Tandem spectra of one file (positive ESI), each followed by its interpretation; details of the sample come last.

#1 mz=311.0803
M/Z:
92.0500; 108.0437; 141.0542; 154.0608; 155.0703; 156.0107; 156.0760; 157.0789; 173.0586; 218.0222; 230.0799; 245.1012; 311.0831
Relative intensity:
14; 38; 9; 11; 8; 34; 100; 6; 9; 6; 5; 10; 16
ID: Main product ions: 156.0760 C6H10N3O2+, 156.0107 C6H6NO2S+, 108.0437 C6H6NO+, 92.0500 C6H6N+. Level 2: Sulfadimethoxine | C12H14N4O4S | [M+H]+ | COc1cc(NS(=O)(=O)c2ccc(N)cc2)nc(OC)n1 Ambiguous: Sulfadoxine (COc1ncnc(NS(=O)(=O)c2ccc(N)cc2)c1OC) fits too. Belongs to Benzenoids > Benzene and substituted derivatives. RT = 263 s

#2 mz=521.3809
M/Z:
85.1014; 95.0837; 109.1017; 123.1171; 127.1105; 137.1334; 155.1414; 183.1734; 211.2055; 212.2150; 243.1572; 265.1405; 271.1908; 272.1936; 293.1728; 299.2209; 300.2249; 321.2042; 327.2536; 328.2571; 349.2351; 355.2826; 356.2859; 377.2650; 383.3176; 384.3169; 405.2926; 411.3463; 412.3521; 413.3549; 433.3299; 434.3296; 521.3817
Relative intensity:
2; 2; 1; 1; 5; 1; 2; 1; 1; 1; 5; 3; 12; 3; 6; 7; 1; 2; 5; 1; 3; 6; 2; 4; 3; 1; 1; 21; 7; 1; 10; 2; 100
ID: Main product ions: 433.3299 C27H45O4+, 411.3463 C25H47O4+. Likely formula C29H54O6 ([M+Na]+, ion C29H54NaO6+). Likely class: Glycerolipids. Confidence 0.98. RT = 649 s

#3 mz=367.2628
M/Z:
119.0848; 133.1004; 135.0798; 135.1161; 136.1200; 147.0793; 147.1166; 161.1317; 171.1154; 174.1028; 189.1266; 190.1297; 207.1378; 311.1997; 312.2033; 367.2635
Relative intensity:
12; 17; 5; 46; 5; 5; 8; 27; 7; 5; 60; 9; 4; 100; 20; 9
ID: Peaks explained: 311.1997 C21H27O2+, 189.1266 C13H17O+. Composition C25H35O2+; not identified further. Confidence 0.92. RT = 525 s

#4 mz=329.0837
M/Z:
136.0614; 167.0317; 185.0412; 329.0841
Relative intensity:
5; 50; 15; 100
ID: Composition C12H18NaO9+; not identified further. This ion alone may not settle the call. Confidence 0.96. RT = 21 s

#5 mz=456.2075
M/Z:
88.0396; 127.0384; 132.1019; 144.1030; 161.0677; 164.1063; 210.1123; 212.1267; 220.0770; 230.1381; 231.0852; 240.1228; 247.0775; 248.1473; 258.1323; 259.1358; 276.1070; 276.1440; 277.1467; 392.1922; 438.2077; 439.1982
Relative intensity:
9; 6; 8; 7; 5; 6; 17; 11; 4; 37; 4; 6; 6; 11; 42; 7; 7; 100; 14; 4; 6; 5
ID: Main product ions: 276.1440 C12H22NO6+, 258.1323 C12H20NO5+, 230.1381 C11H20NO4+, 210.1123 C11H16NO3+. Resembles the [M+H]+ spectrum of a known compound (CC(C)CC(NC(C=O)C(O)C(O)C(O)CO)C(=O)O, m/z 294.1547); the precursor differs by +C6H10O5. (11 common, 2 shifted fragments) So [M+H]+ of C18H33NO12. The formula is firmer than the structure. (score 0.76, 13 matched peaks). RT = 23 s

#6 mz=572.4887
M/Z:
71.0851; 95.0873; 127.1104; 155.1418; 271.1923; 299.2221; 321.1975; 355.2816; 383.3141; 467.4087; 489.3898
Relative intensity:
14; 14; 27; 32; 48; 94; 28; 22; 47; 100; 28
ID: Fragment formulas: 467.4087 C29H55O4+, 383.3141 C23H43O4+. Composition C33H66NO6+; not identified further. Likely class: Glycerolipids. Confidence 0.99. RT = 709 s

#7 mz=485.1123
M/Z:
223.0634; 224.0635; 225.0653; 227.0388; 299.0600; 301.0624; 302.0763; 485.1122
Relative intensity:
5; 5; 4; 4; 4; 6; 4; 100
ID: Composition C23H21F3N2NaO3S+; not identified further. This ion alone may not settle the call. Confidence 0.90. RT = 497 s

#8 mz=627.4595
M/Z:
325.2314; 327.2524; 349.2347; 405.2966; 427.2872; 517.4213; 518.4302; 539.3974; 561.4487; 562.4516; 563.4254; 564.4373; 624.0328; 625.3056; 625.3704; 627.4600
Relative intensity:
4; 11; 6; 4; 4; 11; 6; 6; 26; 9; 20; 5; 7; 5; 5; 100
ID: Fragments: 563.4254 C32H60NaO6+, 405.2966 C23H42NaO4+, 327.2524 C19H35O4+. Likely formula C37H64O6 ([M+Na]+, ion C37H64NaO6+). Likely class: Glycerolipids. Confidence 0.94. RT = 687 s

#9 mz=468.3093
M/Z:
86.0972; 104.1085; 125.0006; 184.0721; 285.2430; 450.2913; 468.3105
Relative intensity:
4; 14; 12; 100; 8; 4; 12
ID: Peaks explained: 184.0721 C5H15NO4P+, 86.0972 C5H12N+. C22H46NO7P, seen as [M+H]+: LPC 14:0. (lysophosphatidylcholine). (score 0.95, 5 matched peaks). RT = 386 s

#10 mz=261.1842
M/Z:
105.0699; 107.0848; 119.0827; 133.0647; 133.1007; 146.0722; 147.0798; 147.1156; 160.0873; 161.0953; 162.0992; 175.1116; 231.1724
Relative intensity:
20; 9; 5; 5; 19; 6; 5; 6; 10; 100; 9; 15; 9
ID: Fragment formulas: 161.0953 C11H13O+, 133.1007 C10H13+, 105.0699 C8H9+. Composition C17H25O2+; not identified further. Confidence 0.98. RT = 411 s

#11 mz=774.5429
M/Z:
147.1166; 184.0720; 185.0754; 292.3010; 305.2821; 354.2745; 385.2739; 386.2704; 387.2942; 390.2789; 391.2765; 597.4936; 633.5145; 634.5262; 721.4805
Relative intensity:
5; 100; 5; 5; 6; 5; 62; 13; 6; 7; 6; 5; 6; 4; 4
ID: Assigned ions: 390.2789 C27H36NO+, 385.2739 C25H37O3+, 305.2821 C21H37O+, 184.0720 C5H15NO4P+. Composition C45H77NO7P+; not identified further. Likely class: Glycerophospholipids. Confidence 1.00. RT = 557 s

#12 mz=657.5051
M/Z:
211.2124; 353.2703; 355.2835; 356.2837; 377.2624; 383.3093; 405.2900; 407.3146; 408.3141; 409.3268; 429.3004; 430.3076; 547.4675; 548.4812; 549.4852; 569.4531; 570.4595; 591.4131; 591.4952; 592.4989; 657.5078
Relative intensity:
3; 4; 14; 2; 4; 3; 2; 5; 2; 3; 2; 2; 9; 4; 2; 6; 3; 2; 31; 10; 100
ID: Main product ions: 547.4675 C33H64NaO4+, 355.2835 C21H39O4+. Likely formula C39H70O6 ([M+Na]+, ion C39H70NaO6+). Likely class: Glycerolipids. Confidence 0.94. RT = 753 s

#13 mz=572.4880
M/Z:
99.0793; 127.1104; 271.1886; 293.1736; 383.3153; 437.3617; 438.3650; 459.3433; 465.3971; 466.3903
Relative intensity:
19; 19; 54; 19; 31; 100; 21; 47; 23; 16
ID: triacylglycerol; TG 30:0; C33H62O6; [M+NH4]+. RT = 676 s

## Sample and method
Source given for the study: food metagenome
Acquired on: maXis
Method: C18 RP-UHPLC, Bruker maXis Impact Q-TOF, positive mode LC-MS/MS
Extract: ethanol
Material: food and beverage
Data set: Global Foodomics dataset 3500
Keywords: food
Repository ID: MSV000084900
